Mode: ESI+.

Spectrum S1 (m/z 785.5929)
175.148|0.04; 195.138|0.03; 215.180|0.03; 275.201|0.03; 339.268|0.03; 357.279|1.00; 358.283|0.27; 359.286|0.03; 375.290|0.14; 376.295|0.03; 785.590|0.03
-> The ion is C48H81O8+. Class: Steroids and steroid derivatives. RT 5.3 min.
Annotated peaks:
  m/z 175.148 C13H19+
  m/z 357.279 C24H37O2+
  m/z 375.290 C24H39O3+
  m/z 785.590 C48H81O8+ (precursor)

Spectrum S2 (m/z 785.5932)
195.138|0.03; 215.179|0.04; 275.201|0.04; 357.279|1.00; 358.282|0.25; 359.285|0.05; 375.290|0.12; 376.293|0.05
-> The ion is C48H81O8+. Class: Steroids and steroid derivatives. RT 5.3 min.
Annotated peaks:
  m/z 357.279 C24H37O2+
  m/z 375.290 C24H39O3+

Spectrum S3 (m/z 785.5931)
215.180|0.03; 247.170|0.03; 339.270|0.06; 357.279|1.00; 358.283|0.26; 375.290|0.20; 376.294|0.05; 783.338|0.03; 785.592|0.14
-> The ion is C48H81O8+. Class: Steroids and steroid derivatives. RT 5.4 min.
Annotated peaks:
  m/z 339.270 C24H35O+
  m/z 357.279 C24H37O2+
  m/z 375.290 C24H39O3+
  m/z 785.592 C48H81O8+ (precursor)

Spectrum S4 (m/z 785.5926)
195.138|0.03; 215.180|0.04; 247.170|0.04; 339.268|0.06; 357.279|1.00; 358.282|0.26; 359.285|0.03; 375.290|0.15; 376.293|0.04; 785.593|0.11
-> The ion is C48H81O8+. Class: Steroids and steroid derivatives. RT 5.4 min.
Annotated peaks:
  m/z 339.268 C24H35O+
  m/z 357.279 C24H37O2+
  m/z 375.290 C24H39O3+
  m/z 785.593 C48H81O8+ (precursor)

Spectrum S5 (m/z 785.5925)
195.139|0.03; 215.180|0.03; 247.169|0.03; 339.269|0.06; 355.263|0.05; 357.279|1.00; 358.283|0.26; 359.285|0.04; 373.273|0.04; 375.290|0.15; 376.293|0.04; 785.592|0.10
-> The ion is C48H81O8+. Class: Steroids and steroid derivatives. RT 5.4 min.
Annotated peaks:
  m/z 339.269 C24H35O+
  m/z 355.263 C24H35O2+
  m/z 357.279 C24H37O2+
  m/z 375.290 C24H39O3+
  m/z 785.592 C48H81O8+ (precursor)

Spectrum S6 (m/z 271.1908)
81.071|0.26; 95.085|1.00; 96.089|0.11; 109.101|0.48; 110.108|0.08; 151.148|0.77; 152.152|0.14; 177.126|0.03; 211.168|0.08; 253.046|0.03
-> C15H27O4+; most likely C15H26O4 as [M+H]+. No structure assigned. RT 5.6 min.
Ranked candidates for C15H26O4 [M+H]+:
  [(Z)-2-acetyloxyundec-5-enyl] acetate, CCCCCC=CCCC(COC(C)=O)OC(C)=O: 0.08
  CC(=O)OCCC1C(C)(C)CCCC1(C)OC(C)=O: 0.04
  CCCCCC=CCC(CCOC(C)=O)OC(C)=O (in silico): 0.03
  something else: 0.85
Annotated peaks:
  m/z 81.071 C6H9+
  m/z 95.085 C7H11+
  m/z 109.101 C8H13+
  m/z 151.148 C11H19+

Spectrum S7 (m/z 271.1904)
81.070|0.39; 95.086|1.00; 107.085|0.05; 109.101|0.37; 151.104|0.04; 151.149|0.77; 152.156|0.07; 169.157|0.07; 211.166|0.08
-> C15H27O4+; most likely C15H26O4 as [M+H]+. No structure assigned. RT 5.6 min.
Ranked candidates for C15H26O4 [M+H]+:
  [(Z)-2-acetyloxyundec-5-enyl] acetate, CCCCCC=CCCC(COC(C)=O)OC(C)=O: 0.08
  CC(=O)OCCC1C(C)(C)CCCC1(C)OC(C)=O: 0.04
  CCCCCC=CCC(CCOC(C)=O)OC(C)=O (in silico): 0.03
  something else: 0.85
Annotated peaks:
  m/z 81.070 C6H9+
  m/z 95.086 C7H11+
  m/z 107.085 C8H11+
  m/z 109.101 C8H13+
  m/z 151.149 C11H19+

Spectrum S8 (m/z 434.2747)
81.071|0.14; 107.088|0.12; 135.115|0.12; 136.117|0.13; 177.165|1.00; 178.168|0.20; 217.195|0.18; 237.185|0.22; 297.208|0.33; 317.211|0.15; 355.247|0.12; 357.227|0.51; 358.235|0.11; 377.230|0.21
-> C21H40NO8+; most likely C21H36O8 as [M+NH4]+. No structure assigned. Class: Carboxylic acids and derivatives. RT 5.7 min.
Ranked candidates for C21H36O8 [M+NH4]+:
  [7-acetyloxy-4,4-bis(3-acetyloxypropyl)heptyl] acetate, CC(=O)OCCCC(CCCOC(C)=O)(CCCOC(C)=O)CCCOC(C)=O: 0.07
  [(2S,3S,4R)-2,3,4-triacetyloxytridecyl] acetate, CCCCCCCCCC(OC(C)=O)C(OC(C)=O)C(COC(C)=O)OC(C)=O: 0.05
  something else: 0.88
Annotated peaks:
  m/z 177.165 C13H21+
  m/z 217.195 C16H25+
  m/z 237.185 C15H25O2+
  m/z 317.211 C20H29O3+
  m/z 357.227 C19H33O6+

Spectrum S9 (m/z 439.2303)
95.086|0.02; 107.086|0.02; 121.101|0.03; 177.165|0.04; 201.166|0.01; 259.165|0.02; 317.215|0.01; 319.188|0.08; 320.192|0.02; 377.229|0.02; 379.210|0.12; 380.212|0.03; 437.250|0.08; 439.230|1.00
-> C21H36NaO8+; most likely C21H36O8 as [M+Na]+. No structure assigned. Class: Carboxylic acids and derivatives. RT 5.7 min.
Annotated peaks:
  m/z 95.086 C7H11+
  m/z 107.086 C8H11+
  m/z 121.101 C9H13+
  m/z 319.188 C17H28NaO4+
  m/z 377.229 C20H34NaO5+
  m/z 379.210 C19H32NaO6+
  m/z 439.230 C21H36NaO8+ (precursor)

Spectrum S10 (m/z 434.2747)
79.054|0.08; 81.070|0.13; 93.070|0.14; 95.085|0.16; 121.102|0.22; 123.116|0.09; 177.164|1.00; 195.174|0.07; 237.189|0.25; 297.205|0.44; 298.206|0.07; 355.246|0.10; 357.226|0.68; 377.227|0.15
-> C21H40NO8+; most likely C21H36O8 as [M+NH4]+. No structure assigned. Class: Carboxylic acids and derivatives. RT 5.7 min.
Ranked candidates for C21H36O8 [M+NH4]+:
  [7-acetyloxy-4,4-bis(3-acetyloxypropyl)heptyl] acetate, CC(=O)OCCCC(CCCOC(C)=O)(CCCOC(C)=O)CCCOC(C)=O: 0.07
  [(2S,3S,4R)-2,3,4-triacetyloxytridecyl] acetate, CCCCCCCCCC(OC(C)=O)C(OC(C)=O)C(COC(C)=O)OC(C)=O: 0.05
  something else: 0.88
Annotated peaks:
  m/z 79.054 C6H7+
  m/z 81.070 C6H9+
  m/z 93.070 C7H9+
  m/z 95.085 C7H11+
  m/z 121.102 C9H13+
  m/z 177.164 C13H21+
  m/z 195.174 C13H23O+
  m/z 357.226 C19H33O6+

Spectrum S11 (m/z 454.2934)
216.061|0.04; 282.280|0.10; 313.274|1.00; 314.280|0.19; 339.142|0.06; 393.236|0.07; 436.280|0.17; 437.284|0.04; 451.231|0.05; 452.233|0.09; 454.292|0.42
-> Fragments are those of a lysophosphatidylethanolamine. Mass fits LPE 16:0, C21H44NO7P, as [M+H]+. RT 5.8 min.
Annotated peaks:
  m/z 282.280 C18H36NO+
  m/z 313.274 C19H37O3+
  m/z 454.292 C21H45NO7P+ (precursor)

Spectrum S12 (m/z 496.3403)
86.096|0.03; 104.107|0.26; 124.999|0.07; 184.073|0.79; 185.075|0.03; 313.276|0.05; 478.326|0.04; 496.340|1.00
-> lysophosphatidylcholine; LPC 16:0; C24H50NO7P; [M+H]+. The spectrum gives chain length, not branching or attachment site. RT 5.9 min.
Annotated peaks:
  m/z 86.096 C5H12N+
  m/z 104.107 C5H14NO+
  m/z 124.999 C2H6O4P+
  m/z 184.073 C5H15NO4P+
  m/z 496.340 C24H51NO7P+ (precursor)

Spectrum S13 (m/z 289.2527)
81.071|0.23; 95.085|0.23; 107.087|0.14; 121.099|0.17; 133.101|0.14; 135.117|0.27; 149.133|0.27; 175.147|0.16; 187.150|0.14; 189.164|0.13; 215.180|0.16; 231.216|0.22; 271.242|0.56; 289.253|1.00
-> The ion is C20H33O+. RT 6.0 min.
Annotated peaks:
  m/z 95.085 C7H11+
  m/z 135.117 C10H15+
  m/z 149.133 C11H17+
  m/z 189.164 C14H21+
  m/z 215.180 C16H23+
  m/z 271.242 C20H31+
  m/z 289.253 C20H33O+ (precursor)

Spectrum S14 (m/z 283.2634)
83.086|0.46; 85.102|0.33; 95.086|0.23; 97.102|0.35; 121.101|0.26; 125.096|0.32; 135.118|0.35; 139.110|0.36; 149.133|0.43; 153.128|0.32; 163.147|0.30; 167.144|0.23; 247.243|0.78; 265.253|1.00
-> The ion is C18H35O2+. RT 6.5 min.
Annotated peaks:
  m/z 83.086 C6H11+
  m/z 85.102 C6H13+
  m/z 95.086 C7H11+
  m/z 97.102 C7H13+
  m/z 121.101 C9H13+
  m/z 125.096 C8H13O+
  m/z 149.133 C11H17+
  m/z 153.128 C10H17O+
  m/z 167.144 C11H19O+
  m/z 247.243 C18H31+
  m/z 265.253 C18H33O+

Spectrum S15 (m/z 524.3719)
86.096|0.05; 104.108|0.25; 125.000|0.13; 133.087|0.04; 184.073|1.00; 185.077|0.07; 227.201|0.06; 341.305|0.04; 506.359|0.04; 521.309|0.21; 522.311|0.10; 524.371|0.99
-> LPC 18:0, C26H54NO7P, [M+H]+; lysophosphatidylcholine by its class-specific fragments. Branching and the place of the chain on the backbone are not determined. RT 6.5 min.
Annotated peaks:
  m/z 86.096 C5H12N+
  m/z 104.108 C5H14NO+
  m/z 125.000 C2H6O4P+
  m/z 184.073 C5H15NO4P+
  m/z 227.201 C14H27O2+
  m/z 341.305 C21H41O3+
  m/z 524.371 C26H55NO7P+ (precursor)

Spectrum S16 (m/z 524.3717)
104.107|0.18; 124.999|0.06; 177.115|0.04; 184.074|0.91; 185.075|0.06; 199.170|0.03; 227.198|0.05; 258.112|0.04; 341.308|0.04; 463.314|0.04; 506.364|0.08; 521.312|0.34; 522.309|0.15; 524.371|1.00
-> [M+H]+ of LPC 18:0, C26H54NO7P (rule-based lipid annotation). The spectrum gives chain length, not branching or attachment site. RT 6.5 min.
Annotated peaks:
  m/z 104.107 C5H14NO+
  m/z 124.999 C2H6O4P+
  m/z 184.074 C5H15NO4P+
  m/z 524.371 C26H55NO7P+ (precursor)

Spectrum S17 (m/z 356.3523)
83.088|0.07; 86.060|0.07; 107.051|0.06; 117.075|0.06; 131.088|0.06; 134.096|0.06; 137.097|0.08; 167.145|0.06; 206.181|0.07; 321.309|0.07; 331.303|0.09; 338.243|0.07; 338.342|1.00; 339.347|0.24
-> C22H46NO2+; most likely C22H45NO2 as [M+H]+. No structure assigned. RT 7.1 min.
Annotated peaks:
  m/z 86.060 C4H8NO+
  m/z 137.097 C9H13O+
  m/z 338.342 C22H44NO+

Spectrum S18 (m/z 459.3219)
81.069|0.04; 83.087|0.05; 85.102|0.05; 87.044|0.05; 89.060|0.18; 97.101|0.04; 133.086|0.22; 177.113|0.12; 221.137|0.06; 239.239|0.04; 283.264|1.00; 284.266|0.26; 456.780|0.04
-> No confident match or formula. RT 7.4 min.

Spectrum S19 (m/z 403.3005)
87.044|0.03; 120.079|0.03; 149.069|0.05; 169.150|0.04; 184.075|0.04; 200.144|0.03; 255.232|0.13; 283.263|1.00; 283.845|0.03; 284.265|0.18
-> Unassigned. RT 7.5 min.

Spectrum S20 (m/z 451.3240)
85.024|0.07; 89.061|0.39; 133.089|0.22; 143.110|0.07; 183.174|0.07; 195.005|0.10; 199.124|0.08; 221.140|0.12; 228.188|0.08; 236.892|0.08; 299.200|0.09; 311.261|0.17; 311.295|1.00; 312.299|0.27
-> Unknown. RT 8.0 min.

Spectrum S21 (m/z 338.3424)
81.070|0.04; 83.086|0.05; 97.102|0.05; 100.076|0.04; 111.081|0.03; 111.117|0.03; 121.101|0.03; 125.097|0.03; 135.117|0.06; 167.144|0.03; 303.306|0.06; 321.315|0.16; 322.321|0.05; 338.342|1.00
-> C22H44NO+; most likely C22H43NO as [M+H]+. No structure assigned. Class: Fatty Acyls. RT 8.4 min.
Annotated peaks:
  m/z 81.070 C6H9+
  m/z 83.086 C6H11+
  m/z 97.102 C7H13+
  m/z 100.076 C5H10NO+
  m/z 111.081 C7H11O+
  m/z 111.117 C8H15+
  m/z 121.101 C9H13+
  m/z 125.097 C8H13O+
  m/z 135.117 C10H15+
  m/z 167.144 C11H19O+
  m/z 303.306 C22H39+
  m/z 321.315 C22H41O+
  m/z 338.342 C22H44NO+ (precursor)

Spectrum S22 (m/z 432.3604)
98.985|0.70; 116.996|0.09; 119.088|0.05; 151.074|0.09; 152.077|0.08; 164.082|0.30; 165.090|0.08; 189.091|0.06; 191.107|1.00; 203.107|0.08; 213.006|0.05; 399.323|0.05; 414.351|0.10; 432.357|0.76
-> Unassigned. RT 8.4 min.

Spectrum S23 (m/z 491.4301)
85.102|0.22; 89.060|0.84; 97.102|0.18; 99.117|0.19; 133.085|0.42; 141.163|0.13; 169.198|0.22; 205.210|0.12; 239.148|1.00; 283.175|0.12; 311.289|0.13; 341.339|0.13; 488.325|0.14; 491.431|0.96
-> C28H59O6+; most likely C28H58O6 as [M+H]+. No structure assigned. Class: Organooxygen compounds. RT 8.5 min.
Ranked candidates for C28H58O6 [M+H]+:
  2-[2-[2-[2-(2-octadecoxyethoxy)ethoxy]ethoxy]ethoxy]ethanol, CCCCCCCCCCCCCCCCCCOCCOCCOCCOCCOCCO: 0.46
  something else: 0.54
Annotated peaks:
  m/z 85.102 C6H13+
  m/z 97.102 C7H13+
  m/z 99.117 C7H15+
  m/z 141.163 C10H21+
  m/z 239.148 C10H23O6+
  m/z 491.431 C28H59O6+ (precursor)

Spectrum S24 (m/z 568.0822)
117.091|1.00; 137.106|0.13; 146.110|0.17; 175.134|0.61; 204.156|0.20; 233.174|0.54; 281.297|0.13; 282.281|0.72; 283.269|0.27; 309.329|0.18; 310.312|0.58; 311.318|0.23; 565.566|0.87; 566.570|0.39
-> No confident match or formula. RT 8.9 min.

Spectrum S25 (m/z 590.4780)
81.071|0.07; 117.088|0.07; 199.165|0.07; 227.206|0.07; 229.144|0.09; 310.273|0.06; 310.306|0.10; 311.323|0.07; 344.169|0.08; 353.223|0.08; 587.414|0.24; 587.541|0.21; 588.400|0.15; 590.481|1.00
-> No annotation. RT 9.7 min.

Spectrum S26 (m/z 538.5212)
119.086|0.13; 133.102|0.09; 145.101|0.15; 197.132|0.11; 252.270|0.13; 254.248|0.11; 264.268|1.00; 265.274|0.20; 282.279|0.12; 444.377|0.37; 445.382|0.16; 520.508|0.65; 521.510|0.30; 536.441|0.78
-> Fragments are those of a ceramide. Mass fits Cer 18:1;O2/16:0, C34H67NO3, as [M+H]+. Double-bond positions are not determined. RT 9.9 min.
Annotated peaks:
  m/z 119.086 C9H11+
  m/z 145.101 C11H13+
  m/z 252.270 C17H34N+
  m/z 254.248 C16H32NO+
  m/z 264.268 C18H34N+
  m/z 282.279 C18H36NO+

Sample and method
Sample origin: Homo sapiens
Instrument: maXis impact HD
Preparation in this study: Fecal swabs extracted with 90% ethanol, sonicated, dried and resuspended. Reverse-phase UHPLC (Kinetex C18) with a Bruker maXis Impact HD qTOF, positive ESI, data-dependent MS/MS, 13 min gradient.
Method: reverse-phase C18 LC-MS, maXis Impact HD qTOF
Material: stool (fecal swab)
Extract: 90% ethanol-water
Title: American Gut Phase 1 - Metabolomics
MassIVE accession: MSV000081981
